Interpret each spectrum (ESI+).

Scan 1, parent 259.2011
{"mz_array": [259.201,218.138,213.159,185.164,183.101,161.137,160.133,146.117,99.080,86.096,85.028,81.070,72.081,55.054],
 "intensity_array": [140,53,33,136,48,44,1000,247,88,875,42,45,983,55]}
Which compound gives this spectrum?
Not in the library, but it fragments like H-Leu-Ile-OH (CCC(C)C(NC(=O)C(N)CC(C)C)C(=O)O) offset by +14.0157 = +CH2. Formula C13H26N2O3, [M+H]+. The link is tentative. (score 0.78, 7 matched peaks). Elutes at 206 s.
Peaks:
55.054: C4H7+
72.081: C4H10N+ loss of C9H17NO3
86.096: C5H12N+ loss of C8H15NO3
146.117: C7H16NO2+ loss of C6H11NO
160.133: C8H18NO2+ loss of C5H9NO
185.164: C10H21N2O+ loss of C3H6O2
259.201: C13H27N2O3+ precursor

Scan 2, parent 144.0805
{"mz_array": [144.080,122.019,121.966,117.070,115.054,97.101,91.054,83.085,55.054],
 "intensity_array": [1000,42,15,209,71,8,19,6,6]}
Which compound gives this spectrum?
Composition C10H10N+; not identified further. Elutes at 209 s.
Peaks:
91.054: C7H7+ loss of C3H3N
115.054: C9H7+ loss of CH3N
117.070: C9H9+ loss of HCN
144.080: C10H10N+ precursor

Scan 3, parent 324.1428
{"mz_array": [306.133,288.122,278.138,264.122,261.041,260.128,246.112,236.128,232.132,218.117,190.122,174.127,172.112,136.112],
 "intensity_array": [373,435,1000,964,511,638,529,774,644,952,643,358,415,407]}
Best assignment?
C16H22NO6+; most likely C16H21NO6 as [M+H]+. No structure assigned. Elutes at 209 s.
Peaks:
136.112: C9H14N+ loss of C7H8O6
172.112: C12H14N+ loss of C4H8O6
174.127: C12H16N+ loss of C4H6O6
190.122: C12H16NO+ loss of C4H6O5
218.117: C13H16NO2+ loss of C3H6O4
232.132: C14H18NO2+ loss of C2H4O4
236.128: C13H18NO3+ loss of C3H4O3
246.112: C14H16NO3+ loss of C2H6O3
260.128: C15H18NO3+ loss of CH2O2 + H2O
264.122: C14H18NO4+ loss of C2H4O2
278.138: C15H20NO4+ loss of CH2O2
288.122: C16H18NO4+ loss of 2 H2O
306.133: C16H20NO5+ loss of H2O

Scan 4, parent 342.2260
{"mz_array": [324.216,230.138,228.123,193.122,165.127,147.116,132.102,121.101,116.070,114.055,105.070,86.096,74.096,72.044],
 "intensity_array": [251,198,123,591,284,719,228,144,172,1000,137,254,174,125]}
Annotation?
C18H32NO5+; most likely C18H31NO5 as [M+H]+. No structure assigned. Likely class: Carboxylic acids and derivatives. Elutes at 210 s.
Peaks:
72.044: C3H6NO+
74.096: C4H12N+
86.096: C5H12N+
105.070: C8H9+
114.055: C5H8NO2+
116.070: C5H10NO2+
132.102: C6H14NO2+
147.116: C11H15+ loss of C7H17NO5
165.127: C11H17O+ loss of C7H15NO4
193.122: C12H17O2+ loss of C6H15NO3
228.123: C11H18NO4+ loss of C7H14O
230.138: C11H20NO4+ loss of C7H12O
324.216: C18H30NO4+ loss of H2O

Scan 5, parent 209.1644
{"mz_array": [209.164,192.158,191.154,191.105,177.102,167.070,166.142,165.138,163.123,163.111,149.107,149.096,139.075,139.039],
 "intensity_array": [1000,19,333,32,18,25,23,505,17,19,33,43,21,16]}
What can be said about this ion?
C12H21N2O+; most likely C12H20N2O as [M+H]+. No structure assigned. Elutes at 211 s.
Peaks:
149.096: C10H13O+ loss of C2H8N2
149.107: C9H13N2+ loss of C3H8O
165.138: C10H17N2+ loss of C2H4O
191.154: C12H19N2+ loss of H2O
209.164: C12H21N2O+ precursor

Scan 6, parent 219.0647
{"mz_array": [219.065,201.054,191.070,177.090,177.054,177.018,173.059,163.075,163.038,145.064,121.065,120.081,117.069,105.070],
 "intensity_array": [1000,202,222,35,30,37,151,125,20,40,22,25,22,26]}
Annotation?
Formula only (level 4): ion C12H11O4+; adduct uncertain. Elutes at 211 s.
Peaks:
105.070: C8H9+ loss of C4H2O4
117.069: C9H9+ loss of C3H2O4
121.065: C8H9O+ loss of C4H2O3
145.064: C10H9O+ loss of C2H2O3
163.038: C9H7O3+ loss of C3H4O
163.075: C10H11O2+ loss of C2O2
173.059: C11H9O2+ loss of CH2O2
177.018: C9H5O4+ loss of C3H6
177.054: C10H9O3+ loss of C2H2O
191.070: C11H11O3+ loss of CO
201.054: C12H9O3+ loss of H2O
219.065: C12H11O4+ precursor

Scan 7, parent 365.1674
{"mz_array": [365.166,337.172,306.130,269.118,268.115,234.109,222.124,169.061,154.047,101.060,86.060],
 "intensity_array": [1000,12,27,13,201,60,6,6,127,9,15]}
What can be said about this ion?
C16H26N2NaO6+; most likely C16H26N2O6 as [M+Na]+. No structure assigned. Likely class: Carboxylic acids and derivatives. Elutes at 213 s.
Peaks:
86.060: C4H8NO+
101.060: C5H9O2+
154.047: C5H9NNaO3+
234.109: C11H17NNaO3+ loss of C5H9NO3
268.115: C11H19NNaO5+ loss of C5H7NO
306.130: C14H21NNaO5+ loss of C2H5NO
337.172: C15H26N2NaO5+ loss of CO
365.166: C16H26N2NaO6+ precursor

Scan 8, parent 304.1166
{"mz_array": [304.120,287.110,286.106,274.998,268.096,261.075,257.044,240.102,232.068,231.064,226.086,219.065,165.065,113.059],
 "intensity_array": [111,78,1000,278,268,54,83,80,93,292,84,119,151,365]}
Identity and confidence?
C16H18NO5+; most likely C16H17NO5 as [M+H]+. No structure assigned. Elutes at 213 s.
Peaks:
113.059: C6H9O2+ loss of C10H9NO3
219.065: C12H11O4+ loss of C4H7NO
226.086: C14H12NO2+ loss of C2H6O3
231.064: C13H11O4+ loss of C3H7NO
240.102: C15H14NO2+ loss of CH2O2 + H2O
261.075: C14H13O5+ loss of C2H5N
268.096: C16H14NO3+ loss of 2 H2O
286.106: C16H16NO4+ loss of H2O
304.120: C16H18NO5+ precursor

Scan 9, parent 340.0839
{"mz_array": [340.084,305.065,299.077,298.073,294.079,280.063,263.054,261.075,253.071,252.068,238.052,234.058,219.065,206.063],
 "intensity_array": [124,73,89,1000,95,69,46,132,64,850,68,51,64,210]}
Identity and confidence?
C15H18NO6S+; most likely C15H17NO6S as [M+H]+. No structure assigned. Likely class: Carboxylic acids and derivatives. Elutes at 213 s.
Peaks:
206.063: C11H12NOS+ loss of C4H6O5
219.065: C12H11O4+ loss of C3H7NO2S
234.058: C12H12NO2S+ loss of C3H6O4
238.052: C11H12NO3S+ loss of C4H6O3
252.068: C12H14NO3S+ loss of C3H4O3
261.075: C14H13O5+ loss of CH5NOS
263.054: C13H11O6+ loss of C2H7NS
280.063: C13H14NO4S+ loss of C2H4O2
294.079: C14H16NO4S+ loss of CH2O2
298.073: C13H16NO5S+ loss of C2H2O
340.084: C15H18NO6S+ precursor

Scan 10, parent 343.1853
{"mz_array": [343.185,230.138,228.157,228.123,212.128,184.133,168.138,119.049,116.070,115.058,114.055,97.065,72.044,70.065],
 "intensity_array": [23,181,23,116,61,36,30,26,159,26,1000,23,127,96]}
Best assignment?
Composition C16H27N2O6+; not identified further. Elutes at 215 s.
Peaks:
70.065: C4H8N+
72.044: C3H6NO+
114.055: C5H8NO2+
116.070: C5H10NO2+
212.128: C11H18NO3+ loss of C5H9NO3
228.123: C11H18NO4+ loss of C5H9NO2
230.138: C11H20NO4+ loss of C5H7NO2
343.185: C16H27N2O6+ precursor

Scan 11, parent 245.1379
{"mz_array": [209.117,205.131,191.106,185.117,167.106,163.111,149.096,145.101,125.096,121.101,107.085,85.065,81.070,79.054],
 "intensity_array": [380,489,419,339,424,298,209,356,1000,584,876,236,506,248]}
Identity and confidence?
Composition C12H21O5+; not identified further. Elutes at 217 s.
Peaks:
79.054: C6H7+ loss of C6H14O5
81.070: C6H9+ loss of C6H12O5
85.065: C5H9O+ loss of C7H12O4
107.085: C8H11+ loss of C4H10O5
125.096: C8H13O+ loss of C4H8O4
145.101: C11H13+ loss of CH8O5
149.096: C10H13O+ loss of C2H8O4
163.111: C11H15O+ loss of CH6O4
167.106: C10H15O2+ loss of C2H6O3
185.117: C10H17O3+ loss of C2H4O2
191.106: C12H15O2+ loss of 3 H2O
209.117: C12H17O3+ loss of 2 H2O

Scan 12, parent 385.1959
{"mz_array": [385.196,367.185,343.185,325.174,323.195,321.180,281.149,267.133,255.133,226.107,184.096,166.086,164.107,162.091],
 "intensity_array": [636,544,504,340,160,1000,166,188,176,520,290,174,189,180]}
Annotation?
C18H29N2O7+; most likely C18H28N2O7 as [M+H]+. No structure assigned. Likely class: Carboxylic acids and derivatives. Elutes at 218 s.
Peaks:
162.091: C10H12NO+
164.107: C10H14NO+
166.086: C9H12NO2+
184.096: C9H14NO3+
226.107: C11H16NO4+ loss of C7H13NO3
255.133: C12H19N2O4+ loss of C6H10O3
267.133: C13H19N2O4+ loss of C5H10O3
281.149: C14H21N2O4+ loss of C4H8O3
321.180: C17H25N2O4+ loss of CH2O2 + H2O
323.195: C17H27N2O4+ loss of CH2O3
325.174: C16H25N2O5+ loss of C2H4O2
343.185: C16H27N2O6+ loss of C2H2O
367.185: C18H27N2O6+ loss of H2O
385.196: C18H29N2O7+ precursor

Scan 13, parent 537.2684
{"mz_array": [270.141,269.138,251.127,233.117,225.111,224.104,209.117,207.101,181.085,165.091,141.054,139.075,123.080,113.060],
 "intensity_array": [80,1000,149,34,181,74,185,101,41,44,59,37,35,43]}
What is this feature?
Composition C28H41O10+; not identified further. Likely class: Pyrans. Elutes at 219 s.
Peaks:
113.060: C6H9O2+
141.054: C7H9O3+
165.091: C10H13O2+
181.085: C10H13O3+
207.101: C12H15O3+
209.117: C12H17O3+
225.111: C12H17O4+
251.127: C14H19O4+
269.138: C14H21O5+

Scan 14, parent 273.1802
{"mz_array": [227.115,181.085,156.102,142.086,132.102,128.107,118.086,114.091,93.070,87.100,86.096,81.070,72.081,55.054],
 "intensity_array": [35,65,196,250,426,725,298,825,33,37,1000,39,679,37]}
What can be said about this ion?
C13H25N2O4+; most likely C13H24N2O4 as [M+H]+. No structure assigned. Likely class: Carboxylic acids and derivatives. Elutes at 220 s.
Structure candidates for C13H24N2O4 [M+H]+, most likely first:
CC(=O)NC(CC(C)C)C(=O)NC(C(=O)O)C(C)C (5%)
CCC(C)C(NC(C)=O)C(=O)NC(C(=O)O)C(C)C (in silico) (5%)
CC(=O)NC(C(=O)NC(CC(C)C)C(=O)O)C(C)C (4%)
something else (86%)
Peaks:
72.081: C4H10N+
86.096: C5H12N+ loss of C8H13NO4
114.091: C6H12NO+ loss of C7H13NO3
118.086: C5H12NO2+ loss of C8H13NO2
128.107: C7H14NO+ loss of C6H11NO3
132.102: C6H14NO2+ loss of C7H11NO2
142.086: C7H12NO2+ loss of C6H13NO2
156.102: C8H14NO2+ loss of C5H11NO2
181.085: C10H13O3+ loss of C3H12N2O

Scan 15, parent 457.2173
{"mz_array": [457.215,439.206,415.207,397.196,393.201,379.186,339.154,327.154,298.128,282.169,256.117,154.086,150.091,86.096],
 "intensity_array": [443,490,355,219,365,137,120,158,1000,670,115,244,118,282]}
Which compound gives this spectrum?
C21H33N2O9+; most likely C21H32N2O9 as [M+H]+. No structure assigned. Likely class: Carboxylic acids and derivatives. Elutes at 220 s.
Peaks:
86.096: C5H12N+
150.091: C9H12NO+
154.086: C8H12NO2+
256.117: C12H18NO5+
282.169: C15H24NO4+ loss of C6H9NO5
298.128: C14H20NO6+ loss of C7H13NO3
327.154: C15H23N2O6+ loss of C6H10O3
339.154: C16H23N2O6+ loss of C5H10O3
379.186: C19H27N2O6+ loss of C2H6O3
393.201: C20H29N2O6+ loss of CH2O2 + H2O
397.196: C19H29N2O7+ loss of C2H4O2
415.207: C19H31N2O8+ loss of C2H2O
439.206: C21H31N2O8+ loss of H2O
457.215: C21H33N2O9+ precursor

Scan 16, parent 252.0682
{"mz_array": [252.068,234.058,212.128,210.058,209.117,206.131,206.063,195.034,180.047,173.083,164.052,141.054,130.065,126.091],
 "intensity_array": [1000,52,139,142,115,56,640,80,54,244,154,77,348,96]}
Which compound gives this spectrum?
Tentative composition C12H14NO3S+. Elutes at 220 s.
Peaks:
130.065: C9H8N+ loss of C3H6O3S
141.054: C7H9O3+ loss of C5H5NS
164.052: C9H10NS+ loss of C3H4O3
173.083: C11H11NO+•
180.047: C9H10NOS+ loss of C3H4O2
195.034: C9H9NO2S+•
206.063: C11H12NOS+ loss of CH2O2
210.058: C10H12NO2S+ loss of C2H2O
234.058: C12H12NO2S+ loss of H2O
252.068: C12H14NO3S+ precursor

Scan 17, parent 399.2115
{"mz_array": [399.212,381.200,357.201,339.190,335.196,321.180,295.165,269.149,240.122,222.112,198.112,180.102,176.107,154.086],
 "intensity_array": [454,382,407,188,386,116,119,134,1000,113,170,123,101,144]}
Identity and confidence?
C19H31N2O7+; most likely C19H30N2O7 as [M+H]+. No structure assigned. Elutes at 221 s.
Peaks:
154.086: C8H12NO2+
176.107: C11H14NO+
180.102: C10H14NO2+
198.112: C10H16NO3+
222.112: C12H16NO3+ loss of C7H15NO4
240.122: C12H18NO4+ loss of C7H13NO3
269.149: C13H21N2O4+ loss of C6H10O3
295.165: C15H23N2O4+ loss of C4H8O3
321.180: C17H25N2O4+ loss of C2H6O3
335.196: C18H27N2O4+ loss of CH2O2 + H2O
339.190: C17H27N2O5+ loss of C2H4O2
357.201: C17H29N2O6+ loss of C2H2O
381.200: C19H29N2O6+ loss of H2O
399.212: C19H31N2O7+ precursor

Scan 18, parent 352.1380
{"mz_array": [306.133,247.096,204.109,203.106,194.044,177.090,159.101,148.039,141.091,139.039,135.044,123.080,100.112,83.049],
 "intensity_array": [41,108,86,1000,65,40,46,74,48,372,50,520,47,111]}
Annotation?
Tentative composition C17H22NO7+. Elutes at 223 s.
Peaks:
83.049: C5H7O+
100.112: C6H14N+
123.080: C8H11O+
135.044: C8H7O2+
139.039: C7H7O3+
141.091: C8H13O2+
148.039: C8H6NO2+
159.101: C8H15O3+ loss of C9H7NO4
177.090: C11H13O2+ loss of C6H9NO5
194.044: C9H8NO4+ loss of C8H14O3
203.106: C13H15O2+ loss of C4H7NO5
247.096: C14H15O4+ loss of C3H7NO3
306.133: C16H20NO5+ loss of CH2O2

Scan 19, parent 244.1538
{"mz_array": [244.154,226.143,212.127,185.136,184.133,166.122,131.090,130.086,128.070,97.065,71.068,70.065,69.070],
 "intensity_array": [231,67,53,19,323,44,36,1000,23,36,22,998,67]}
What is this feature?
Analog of 3-hydroxypentanoyl proline (CCC(O)CC(=O)N1CCCC1C(=O)O); mass difference +28.0313, +C2H4. Ion C12H22NO4+, neutral C12H21NO4. The link is tentative. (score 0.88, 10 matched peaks). Elutes at 225 s.
Peaks:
70.065: C4H8N+ loss of C8H14O4
97.065: C6H9O+ loss of C6H13NO3
128.070: C6H10NO2+ loss of C6H12O2
130.086: C6H12NO2+ loss of C6H10O2
166.122: C10H16NO+ loss of C2H6O3
184.133: C10H18NO2+ loss of C2H4O2
212.127: C11H18NO3+ loss of CH4O
226.143: C12H20NO3+ loss of H2O
244.154: C12H22NO4+ precursor

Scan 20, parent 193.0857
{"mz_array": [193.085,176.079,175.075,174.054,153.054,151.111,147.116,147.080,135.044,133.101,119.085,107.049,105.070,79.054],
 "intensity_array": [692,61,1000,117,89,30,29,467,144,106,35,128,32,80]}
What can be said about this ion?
C11H13O3+; most likely C11H12O3 as [M+H]+. No structure assigned. Elutes at 226 s.
Structure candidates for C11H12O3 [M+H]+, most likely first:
5-Methylmellein, Cc1ccc(O)c2c1CC(C)OC2=O (13%)
8-methoxy-3-methyl-3,4-dihydro-1H-2-benzopyran-1-one, COc1cccc2c1C(=O)OC(C)C2 (13%)
8-hydroxy-3,7-dimethyl-3,4-dihydroisochromen-1-one, Cc1ccc2c(c1O)C(=O)OC(C)C2 (5%)
8-hydroxy-3,6-dimethyl-3,4-dihydroisochromen-1-one, Cc1cc(O)c2c(c1)CC(C)OC2=O (5%)
something else (64%)
Peaks:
79.054: C6H7+ loss of C5H6O3
107.049: C7H7O+ loss of C4H6O2
135.044: C8H7O2+ loss of C3H6O
147.080: C10H11O+ loss of CH2O2
153.054: C8H9O3+ loss of C3H4
175.075: C11H11O2+ loss of H2O
193.085: C11H13O3+ precursor

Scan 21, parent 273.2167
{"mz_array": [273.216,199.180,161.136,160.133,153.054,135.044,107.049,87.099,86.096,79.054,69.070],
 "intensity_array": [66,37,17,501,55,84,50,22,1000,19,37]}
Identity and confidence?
C14H29N2O3+; most likely C14H28N2O3 as [M+H]+. No structure assigned. Likely class: Carboxylic acids and derivatives. Elutes at 226 s.
Peaks:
86.096: C5H12N+ loss of C9H17NO3
107.049: C7H7O+ loss of C7H22N2O2
135.044: C8H7O2+ loss of C6H22N2O
160.133: C8H18NO2+ loss of C6H11NO
273.216: C14H29N2O3+ precursor

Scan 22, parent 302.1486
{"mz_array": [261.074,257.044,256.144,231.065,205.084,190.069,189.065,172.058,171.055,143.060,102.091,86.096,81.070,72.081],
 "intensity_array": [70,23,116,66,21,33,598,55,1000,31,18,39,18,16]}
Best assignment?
C16H20N3O3+; most likely C16H19N3O3 as [M+H]+. No structure assigned. Likely class: Carboxylic acids and derivatives. Elutes at 227 s.
Peaks:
171.055: C10H7N2O+ loss of C6H13NO2
189.065: C10H9N2O2+ loss of C6H11NO
256.144: C15H18N3O+ loss of CH2O2

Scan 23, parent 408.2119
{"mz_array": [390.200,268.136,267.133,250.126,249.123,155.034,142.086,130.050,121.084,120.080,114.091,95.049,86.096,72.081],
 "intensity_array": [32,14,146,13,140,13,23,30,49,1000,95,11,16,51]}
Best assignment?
C20H30N3O6+; most likely C20H29N3O6 as [M+H]+. No structure assigned. Likely class: Polypeptides. Elutes at 228 s.
Structure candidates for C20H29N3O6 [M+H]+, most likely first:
CC(=O)NC(C(=O)NC(Cc1ccccc1)C(=O)NC(C(=O)O)C(C)O)C(C)C (in silico) (15%)
something else (85%)
Peaks:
72.081: C4H10N+
114.091: C6H12NO+
120.080: C8H10N+
249.123: C13H17N2O3+ loss of C7H13NO3
267.133: C13H19N2O4+ loss of C7H11NO2

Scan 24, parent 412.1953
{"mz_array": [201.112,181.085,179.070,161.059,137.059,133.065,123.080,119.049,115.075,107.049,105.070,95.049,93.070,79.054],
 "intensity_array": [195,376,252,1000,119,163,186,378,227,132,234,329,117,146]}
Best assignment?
C20H30NO8+; most likely C20H26O8 as [M+NH4]+. No structure assigned. Elutes at 228 s.
Structure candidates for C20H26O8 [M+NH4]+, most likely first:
CC(=O)CC1CCC(=O)C=CC(=O)OC(CC(C)=O)CCC(O)C=CC(=O)O1 (22%)
something else (78%)
Peaks:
79.054: C6H7+
93.070: C7H9+
95.049: C6H7O+
105.070: C8H9+
107.049: C7H7O+
115.075: C6H11O2+
119.049: C8H7O+
123.080: C8H11O+
133.065: C9H9O+
137.059: C8H9O2+
161.059: C10H9O2+
179.070: C10H11O3+
181.085: C10H13O3+
201.112: C10H17O4+

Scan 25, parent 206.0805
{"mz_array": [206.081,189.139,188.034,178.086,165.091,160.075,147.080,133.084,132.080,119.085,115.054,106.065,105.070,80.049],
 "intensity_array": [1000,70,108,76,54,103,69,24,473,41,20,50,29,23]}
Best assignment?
Composition C11H12NO3+; not identified further. Elutes at 228 s.
Peaks:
80.049: C5H6N+ loss of C6H6O3
105.070: C8H9+ loss of C3H3NO3
106.065: C7H8N+ loss of C4H4O3
115.054: C9H7+ loss of C2H5NO3
119.085: C9H11+ loss of C2HNO3
132.080: C9H10N+ loss of C2H2O3
147.080: C10H11O+ loss of CHNO2
160.075: C10H10NO+ loss of CH2O2
178.086: C10H12NO2+ loss of CO
206.081: C11H12NO3+ precursor

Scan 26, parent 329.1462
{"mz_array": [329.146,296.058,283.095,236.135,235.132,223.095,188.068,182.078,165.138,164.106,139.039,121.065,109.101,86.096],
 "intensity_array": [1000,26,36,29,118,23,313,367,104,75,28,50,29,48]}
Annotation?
C16H22N2NaO4+; most likely C16H22N2O4 as [M+Na]+. No structure assigned. Likely class: Carboxylic acids and derivatives. Elutes at 230 s.
Peaks:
86.096: C5H12N+
109.101: C8H13+
121.065: C8H9O+
139.039: C7H7O3+ loss of C9H15N2NaO
164.106: C10H14NO+ loss of C6H8NNaO3
165.138: C10H17N2+ loss of C6H5NaO4
182.078: C7H13NNaO3+ loss of C9H9NO
188.068: C9H11NNaO2+ loss of C7H11NO2
223.095: C12H15O4+ loss of C4H7N2Na
235.132: C14H19O3+ loss of C2H3N2NaO
329.146: C16H22N2NaO4+ precursor

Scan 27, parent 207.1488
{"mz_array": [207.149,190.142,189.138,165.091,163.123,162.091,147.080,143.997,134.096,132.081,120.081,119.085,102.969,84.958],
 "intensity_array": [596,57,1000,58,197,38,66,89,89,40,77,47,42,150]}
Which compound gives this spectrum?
C12H19N2O+; most likely C12H18N2O as [M+H]+. No structure assigned. Elutes at 230 s.
Peaks:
119.085: C9H11+ loss of C3H8N2O
120.081: C8H10N+ loss of C4H9NO
132.081: C9H10N+ loss of C3H9NO
134.096: C9H12N+ loss of C3H7NO
147.080: C10H11O+ loss of C2H8N2
163.123: C10H15N2+ loss of C2H4O
189.138: C12H17N2+ loss of H2O
207.149: C12H19N2O+ precursor

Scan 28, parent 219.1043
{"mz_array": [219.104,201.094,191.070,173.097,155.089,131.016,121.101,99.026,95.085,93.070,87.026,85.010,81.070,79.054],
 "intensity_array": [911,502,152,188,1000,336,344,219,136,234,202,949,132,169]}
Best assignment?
Composition C10H19O3S+; not identified further. Elutes at 231 s.
Peaks:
79.054: C6H7+ loss of C4H12O3S
81.070: C6H9+ loss of C4H10O3S
85.010: C4H5S+ loss of C6H14O3
87.026: C4H7S+ loss of C6H12O3
93.070: C7H9+ loss of C3H10O3S
95.085: C7H11+ loss of C3H8O3S
99.026: C5H7S+ loss of C5H12O3
131.016: C5H7O2S+ loss of C5H12O
155.089: C9H15S+ loss of CH2O2 + H2O
201.094: C10H17O2S+ loss of H2O
219.104: C10H19O3S+ precursor

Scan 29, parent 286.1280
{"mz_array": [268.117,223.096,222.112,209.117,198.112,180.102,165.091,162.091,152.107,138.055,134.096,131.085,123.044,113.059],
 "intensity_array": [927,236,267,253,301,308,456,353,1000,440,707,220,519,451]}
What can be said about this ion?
C13H20NO6+; most likely C13H19NO6 as [M+H]+. No structure assigned. Elutes at 232 s.
Peaks:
113.059: C6H9O2+ loss of C7H11NO4
123.044: C7H7O2+ loss of C6H13NO4
131.085: C10H11+ loss of C3H9NO6
134.096: C9H12N+ loss of C4H8O6
138.055: C7H8NO2+ loss of C6H12O4
152.107: C9H14NO+ loss of C4H6O5
162.091: C10H12NO+ loss of C3H8O5
165.091: C10H13O2+ loss of C3H7NO4
180.102: C10H14NO2+ loss of C3H6O4
198.112: C10H16NO3+ loss of C3H4O3
209.117: C12H17O3+ loss of CH3NO3
222.112: C12H16NO3+ loss of CH2O2 + H2O
223.096: C12H15O4+ loss of CH5NO2
268.117: C13H18NO5+ loss of H2O

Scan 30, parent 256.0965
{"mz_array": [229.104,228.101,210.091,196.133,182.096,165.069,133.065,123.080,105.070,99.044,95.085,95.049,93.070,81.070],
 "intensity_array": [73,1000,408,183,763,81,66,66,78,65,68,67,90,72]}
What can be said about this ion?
Composition C15H14NO3+; not identified further. Elutes at 237 s.
Peaks:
81.070: C6H9+ loss of C9H5NO3
93.070: C7H9+ loss of C8H5NO3
95.049: C6H7O+ loss of C9H7NO2
99.044: C5H7O2+ loss of C10H7NO
105.070: C8H9+ loss of C7H5NO3
133.065: C9H9O+ loss of C6H5NO2
165.069: C13H9+ loss of C2H5NO3
182.096: C13H12N+ loss of C2H2O3
210.091: C14H12NO+ loss of CH2O2
228.101: C14H14NO2+ loss of CO

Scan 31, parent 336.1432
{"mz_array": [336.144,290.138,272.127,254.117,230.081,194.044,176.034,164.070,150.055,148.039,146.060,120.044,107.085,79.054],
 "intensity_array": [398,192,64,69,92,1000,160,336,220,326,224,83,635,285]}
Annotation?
C17H22NO6+; most likely C17H21NO6 as [M+H]+. No structure assigned. Likely class: Carboxylic acids and derivatives. Elutes at 239 s.
Peaks:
79.054: C6H7+
107.085: C8H11+
120.044: C7H6NO+
146.060: C9H8NO+ loss of C8H14O5
148.039: C8H6NO2+ loss of C9H16O4
150.055: C8H8NO2+ loss of C9H14O4
164.070: C9H10NO2+ loss of C8H12O4
176.034: C9H6NO3+ loss of C8H16O3
194.044: C9H8NO4+ loss of C8H14O2
230.081: C13H12NO3+ loss of C4H10O3
254.117: C16H16NO2+ loss of CH6O4
272.127: C16H18NO3+ loss of CH2O2 + H2O
290.138: C16H20NO4+ loss of CH2O2
336.144: C17H22NO6+ precursor

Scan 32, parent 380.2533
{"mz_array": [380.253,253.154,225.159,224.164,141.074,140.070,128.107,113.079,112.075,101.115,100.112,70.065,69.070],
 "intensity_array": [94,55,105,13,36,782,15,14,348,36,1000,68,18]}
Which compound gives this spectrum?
Composition C20H34N3O4+; not identified further. Elutes at 239 s.
Peaks:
70.065: C4H8N+
100.112: C6H14N+
112.075: C6H10NO+
140.070: C7H10NO2+
225.159: C12H21N2O2+ loss of C8H13NO2
253.154: C13H21N2O3+ loss of C7H13NO
380.253: C20H34N3O4+ precursor

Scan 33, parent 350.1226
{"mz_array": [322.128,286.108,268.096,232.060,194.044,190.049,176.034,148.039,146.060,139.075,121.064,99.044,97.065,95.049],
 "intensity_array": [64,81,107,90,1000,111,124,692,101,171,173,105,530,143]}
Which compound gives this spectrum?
C17H20NO7+; most likely C17H19NO7 as [M+H]+. No structure assigned. Elutes at 239 s.
Peaks:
95.049: C6H7O+
97.065: C6H9O+
99.044: C5H7O2+
121.064: C8H9O+
139.075: C8H11O2+
146.060: C9H8NO+
148.039: C8H6NO2+
176.034: C9H6NO3+ loss of C8H14O4
190.049: C10H8NO3+ loss of C7H12O4
194.044: C9H8NO4+ loss of C8H12O3
232.060: C12H10NO4+ loss of C5H10O3
268.096: C16H14NO3+ loss of CH6O4
322.128: C16H20NO6+ loss of CO

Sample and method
Species: Alternaria
MS platform: Q Exactive
Study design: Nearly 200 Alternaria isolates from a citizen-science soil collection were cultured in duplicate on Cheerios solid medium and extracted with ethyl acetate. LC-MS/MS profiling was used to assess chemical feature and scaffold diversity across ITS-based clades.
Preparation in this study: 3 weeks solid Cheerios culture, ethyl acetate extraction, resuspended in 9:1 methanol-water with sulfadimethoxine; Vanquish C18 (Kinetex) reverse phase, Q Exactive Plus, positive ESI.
Extract: ethyl acetate
Method: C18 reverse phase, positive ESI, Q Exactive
Time: 3 weeks
Material: fungal culture extract
Study: Chemical and Genetic Fungal Diversity
Tags: LCMS, ALTERNARIA
